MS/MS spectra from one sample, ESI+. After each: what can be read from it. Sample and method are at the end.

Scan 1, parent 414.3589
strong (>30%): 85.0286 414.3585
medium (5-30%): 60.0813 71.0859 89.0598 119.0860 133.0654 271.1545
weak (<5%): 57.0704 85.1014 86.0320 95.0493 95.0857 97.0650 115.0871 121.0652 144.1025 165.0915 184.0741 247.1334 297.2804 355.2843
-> acylcarnitine; CAR 17:0; C24H47NO4; [M+H]+. The spectrum gives chain length, not branching or attachment site. Observed at 5.4 min.

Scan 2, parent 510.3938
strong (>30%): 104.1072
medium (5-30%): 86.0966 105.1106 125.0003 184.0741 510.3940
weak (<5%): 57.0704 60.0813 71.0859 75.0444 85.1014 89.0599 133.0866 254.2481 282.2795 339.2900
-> Marker ions: 184.0741 phosphocholine head group, 104.1072 choline. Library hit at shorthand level: LPC O-18:0 | C26H56NO6P | [M+H]+. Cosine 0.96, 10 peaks. Observed at 5.5 min.

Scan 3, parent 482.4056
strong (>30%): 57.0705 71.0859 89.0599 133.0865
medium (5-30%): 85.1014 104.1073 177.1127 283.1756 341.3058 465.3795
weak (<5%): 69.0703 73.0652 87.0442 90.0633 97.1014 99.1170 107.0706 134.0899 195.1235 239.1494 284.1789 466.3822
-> Fragments: 283.1756 C12H27O7+, 85.1014 C6H13+, 71.0859 C5H11+, 57.0705 C4H9+. Likely formula C25H52O7 ([M+NH4]+, ion C25H56NO7+). Estimated probability 1.00. Observed at 5.5 min.
Candidates for C25H52O7 [M+NH4]+, with the chance of each: CCCCCCCCCCCCCOCCOCCOCCOCCOCCOCCO, p=0.30 | CC(C)CCCCCCCCCCOCCOCCOCCOCCOCCOCCO, p=0.11 | other, p=0.59

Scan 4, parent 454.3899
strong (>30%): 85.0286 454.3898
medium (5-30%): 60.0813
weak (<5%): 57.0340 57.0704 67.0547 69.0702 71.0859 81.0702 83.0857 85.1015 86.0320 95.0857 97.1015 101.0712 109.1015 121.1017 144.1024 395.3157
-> Peaks explained: 85.0286 C4H5O2+, 60.0813 C3H10N+. CAR 20:1, C27H51NO4, [M+H]+; acylcarnitine by its class-specific fragments. Observed at 5.5 min.

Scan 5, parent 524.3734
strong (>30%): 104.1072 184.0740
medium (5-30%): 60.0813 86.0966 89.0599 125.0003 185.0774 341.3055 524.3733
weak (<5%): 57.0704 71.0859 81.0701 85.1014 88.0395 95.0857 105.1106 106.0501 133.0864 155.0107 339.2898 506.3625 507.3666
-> LPC 18:0, C26H54NO7P, [M+H]+; lysophosphatidylcholine by its class-specific fragments. The spectrum gives chain length, not branching or attachment site. Observed at 5.5 min.

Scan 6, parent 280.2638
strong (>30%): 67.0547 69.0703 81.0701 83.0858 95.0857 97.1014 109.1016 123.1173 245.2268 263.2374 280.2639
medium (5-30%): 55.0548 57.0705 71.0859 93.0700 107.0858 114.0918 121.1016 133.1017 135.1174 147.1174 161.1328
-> Peaks explained: 263.2374 C18H31O+, 95.0857 C7H11+, 81.0701 C6H9+, 69.0703 C5H9+. The ion is C18H34NO+. May be an in-source fragment. Estimated probability 1.00. Observed at 5.5 min.

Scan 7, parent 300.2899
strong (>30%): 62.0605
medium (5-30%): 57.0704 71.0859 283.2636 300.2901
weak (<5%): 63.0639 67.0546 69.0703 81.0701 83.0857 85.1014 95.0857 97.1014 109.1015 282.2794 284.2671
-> Neutral losses: H3N (ammonia) to 283.2636. Putatively Palmitoylethanolamide (C18H37NO2, [M+H]+): CCCCCCCCCCCCCCCC(=O)NCCO Chain, branch and double-bond positions are not determined. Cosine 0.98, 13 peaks. Observed at 5.5 min.

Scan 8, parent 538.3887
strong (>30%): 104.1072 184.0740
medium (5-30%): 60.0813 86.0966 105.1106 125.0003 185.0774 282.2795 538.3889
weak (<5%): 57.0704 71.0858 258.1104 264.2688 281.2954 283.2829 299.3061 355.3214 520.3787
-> Fragments: 282.2795 C18H36NO+, 184.0740 C5H15NO4P+, 125.0003 C2H6O4P+, 104.1072 C5H14NO+, 86.0966 C5H12N+, 60.0813 C3H10N+. LPC 19:0, C27H56NO7P, [M+H]+; lysophosphatidylcholine by its class-specific fragments. The spectrum gives chain length, not branching or attachment site. Observed at 5.5 min.

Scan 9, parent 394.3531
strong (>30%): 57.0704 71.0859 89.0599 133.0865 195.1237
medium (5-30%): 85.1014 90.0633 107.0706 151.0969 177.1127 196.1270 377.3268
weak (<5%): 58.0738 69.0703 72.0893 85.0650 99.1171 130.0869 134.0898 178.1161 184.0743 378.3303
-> Fragments: 195.1237 C8H19O5+, 71.0859 C5H11+, 57.0704 C4H9+. Likely formula C21H44O5 ([M+NH4]+, ion C21H48NO5+). Likely class: Organooxygen compounds. Estimated probability 0.99. Observed at 5.6 min.
Candidates for C21H44O5 [M+NH4]+, with the chance of each: 2-[2-[2-(2-tridecoxyethoxy)ethoxy]ethoxy]ethanol, CCCCCCCCCCCCCOCCOCCOCCOCCO, p=0.30 | 2-[2-[2-[2-(11-methyldodecoxy)ethoxy]ethoxy]ethoxy]ethanol, CC(C)CCCCCCCCCCOCCOCCOCCOCCO, p=0.05 | other, p=0.65

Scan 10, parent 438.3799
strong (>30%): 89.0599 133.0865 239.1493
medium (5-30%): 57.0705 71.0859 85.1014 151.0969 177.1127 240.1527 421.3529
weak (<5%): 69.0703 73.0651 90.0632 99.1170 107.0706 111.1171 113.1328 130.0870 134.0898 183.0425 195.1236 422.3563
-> Likely formula C23H48O6 ([M+NH4]+, ion C23H52NO6+). Estimated probability 0.99. Observed at 5.6 min.
Candidates for C23H48O6 [M+NH4]+, with the chance of each: 2-[2-[2-[2-(2-tridecoxyethoxy)ethoxy]ethoxy]ethoxy]ethanol, CCCCCCCCCCCCCOCCOCCOCCOCCOCCO, p=0.30 | other, p=0.70

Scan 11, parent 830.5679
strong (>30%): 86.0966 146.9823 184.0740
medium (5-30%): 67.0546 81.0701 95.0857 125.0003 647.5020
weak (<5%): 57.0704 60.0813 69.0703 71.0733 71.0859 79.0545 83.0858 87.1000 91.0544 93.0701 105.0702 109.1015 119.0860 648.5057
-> The ion is C46H82NNaO8P+. Likely class: Glycerophospholipids. Estimated probability 0.92. Observed at 5.6 min.

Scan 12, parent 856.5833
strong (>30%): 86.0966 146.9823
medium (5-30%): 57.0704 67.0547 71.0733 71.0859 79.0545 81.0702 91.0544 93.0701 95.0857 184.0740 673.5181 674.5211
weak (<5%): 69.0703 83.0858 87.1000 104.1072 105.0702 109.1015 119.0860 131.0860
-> Lipid PC 40:6 (C48H84NO8P, [M+Na]+); chains and positions are not fixed. Estimated probability 0.92. Observed at 5.6 min.

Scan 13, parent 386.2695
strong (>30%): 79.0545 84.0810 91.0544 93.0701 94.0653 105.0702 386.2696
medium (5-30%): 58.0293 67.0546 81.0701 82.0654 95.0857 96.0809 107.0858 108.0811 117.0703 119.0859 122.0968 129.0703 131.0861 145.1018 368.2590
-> The ion is C24H36NO3+. Estimated probability 0.98. Observed at 5.6 min.

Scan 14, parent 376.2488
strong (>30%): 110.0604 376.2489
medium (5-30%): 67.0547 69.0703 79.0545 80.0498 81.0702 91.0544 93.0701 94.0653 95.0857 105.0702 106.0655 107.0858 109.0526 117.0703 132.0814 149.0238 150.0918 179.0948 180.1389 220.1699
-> Assigned ions: 180.1389 C11H18NO+, 110.0604 C6H8NO+, 81.0702 C6H9+. The ion is C22H34NO4+. Estimated probability 0.99. Observed at 5.6 min.

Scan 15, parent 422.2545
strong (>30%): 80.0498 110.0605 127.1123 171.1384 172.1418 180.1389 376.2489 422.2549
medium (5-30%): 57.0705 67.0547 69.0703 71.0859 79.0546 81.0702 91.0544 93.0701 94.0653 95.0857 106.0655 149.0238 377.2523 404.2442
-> The ion is C23H36NO6+. Estimated probability 0.93. Observed at 5.6 min.

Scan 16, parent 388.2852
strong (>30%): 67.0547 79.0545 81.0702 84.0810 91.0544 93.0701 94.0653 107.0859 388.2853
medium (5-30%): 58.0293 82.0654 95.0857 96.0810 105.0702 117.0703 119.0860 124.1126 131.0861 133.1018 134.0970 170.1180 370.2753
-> Fragments: 94.0653 C6H8N+, 93.0701 C7H9+, 91.0544 C7H7+, 84.0810 C5H10N+, 81.0702 C6H9+, 67.0547 C5H7+. The ion is C24H38NO3+. Estimated probability 0.99. Observed at 5.6 min.

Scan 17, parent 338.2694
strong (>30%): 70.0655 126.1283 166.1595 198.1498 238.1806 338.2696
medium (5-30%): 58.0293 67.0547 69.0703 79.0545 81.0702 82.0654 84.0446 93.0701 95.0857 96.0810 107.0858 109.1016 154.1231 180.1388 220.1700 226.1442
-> Fragments: 238.1806 C14H24NO2+, 198.1498 C11H20NO2+, 166.1595 C11H20N+, 126.1283 C8H16N+. The ion is C20H36NO3+. Estimated probability 0.97. Observed at 5.7 min.

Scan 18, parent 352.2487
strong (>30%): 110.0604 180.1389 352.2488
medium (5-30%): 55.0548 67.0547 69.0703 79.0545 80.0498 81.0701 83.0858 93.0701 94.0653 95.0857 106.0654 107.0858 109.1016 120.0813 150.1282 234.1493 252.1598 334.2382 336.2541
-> The ion is C20H34NO4+. Estimated probability 0.99. Observed at 5.7 min.

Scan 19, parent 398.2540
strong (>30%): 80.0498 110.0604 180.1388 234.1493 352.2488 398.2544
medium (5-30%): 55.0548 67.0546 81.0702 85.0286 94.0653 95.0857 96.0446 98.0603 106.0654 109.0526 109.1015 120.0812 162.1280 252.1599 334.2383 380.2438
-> Fragments: 352.2488 C20H34NO4+, 234.1493 C14H20NO2+, 180.1388 C11H18NO+, 110.0604 C6H8NO+, 94.0653 C6H8N+, 80.0498 C5H6N+. The ion is C21H36NO6+. Estimated probability 0.97. Observed at 5.7 min.

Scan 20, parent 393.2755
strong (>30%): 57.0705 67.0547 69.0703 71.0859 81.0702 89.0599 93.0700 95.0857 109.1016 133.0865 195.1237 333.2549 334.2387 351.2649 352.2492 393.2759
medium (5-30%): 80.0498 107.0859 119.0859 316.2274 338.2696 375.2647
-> The ion is C22H37N2O4+. This ion alone may not settle the call. Estimated probability 0.92. Observed at 5.7 min.

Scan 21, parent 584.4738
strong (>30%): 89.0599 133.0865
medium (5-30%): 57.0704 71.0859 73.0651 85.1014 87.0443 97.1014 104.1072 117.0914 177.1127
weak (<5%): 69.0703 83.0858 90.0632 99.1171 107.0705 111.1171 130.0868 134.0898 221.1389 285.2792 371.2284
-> The ion is C30H66NO9+. Estimated probability 0.99. Observed at 5.7 min.

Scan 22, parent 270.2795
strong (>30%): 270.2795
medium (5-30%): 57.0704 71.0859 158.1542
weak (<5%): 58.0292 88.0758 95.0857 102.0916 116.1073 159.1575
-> Likely formula C17H35NO ([M+H]+, ion C17H36NO+). Estimated probability 0.96. Observed at 5.7 min.
Candidates for C17H35NO [M+H]+, with the chance of each: N,N-bis(2-ethylhexyl)formamide, CCCCC(CC)CN(C=O)CC(CC)CCCC, p=0.28 | N,N-dioctylformamide, CCCCCCCCN(C=O)CCCCCCCC, p=0.06 | N-octylnonanamide, CCCCCCCCNC(=O)CCCCCCCC, p=0.04 | other, p=0.62

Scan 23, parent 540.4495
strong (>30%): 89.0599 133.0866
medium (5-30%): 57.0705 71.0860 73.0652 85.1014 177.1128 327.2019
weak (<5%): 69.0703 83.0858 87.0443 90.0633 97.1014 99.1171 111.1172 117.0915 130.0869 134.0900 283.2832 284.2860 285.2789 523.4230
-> Likely formula C28H58O8 ([M+NH4]+, ion C28H62NO8+). Estimated probability 0.98. Observed at 5.7 min.
Candidates for C28H58O8 [M+NH4]+, with the chance of each: CCCCCCCCCCCCCCOCCOCCOCCOCCOCCOCCOCCO, p=0.48 | other, p=0.52

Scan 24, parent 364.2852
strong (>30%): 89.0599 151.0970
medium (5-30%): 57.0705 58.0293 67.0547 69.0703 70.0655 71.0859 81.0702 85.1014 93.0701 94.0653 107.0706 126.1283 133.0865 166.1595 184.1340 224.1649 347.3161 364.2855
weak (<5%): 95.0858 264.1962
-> The ion is C22H38NO3+. Estimated probability 0.99. Observed at 5.7 min.

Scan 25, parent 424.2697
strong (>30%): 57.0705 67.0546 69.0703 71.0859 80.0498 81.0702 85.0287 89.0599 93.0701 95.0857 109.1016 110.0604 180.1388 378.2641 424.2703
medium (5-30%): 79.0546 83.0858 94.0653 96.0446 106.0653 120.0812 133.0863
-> Tentative composition C23H38NO6+. Estimated probability 0.71. Observed at 5.7 min.

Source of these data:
Organism or sample type: Mus musculus
Acquired on: Q Exactive
Study design: Mice were raised for 10 weeks under normal oxygen or intermittent hypoxia.
Sample metadata: material: aorta
Data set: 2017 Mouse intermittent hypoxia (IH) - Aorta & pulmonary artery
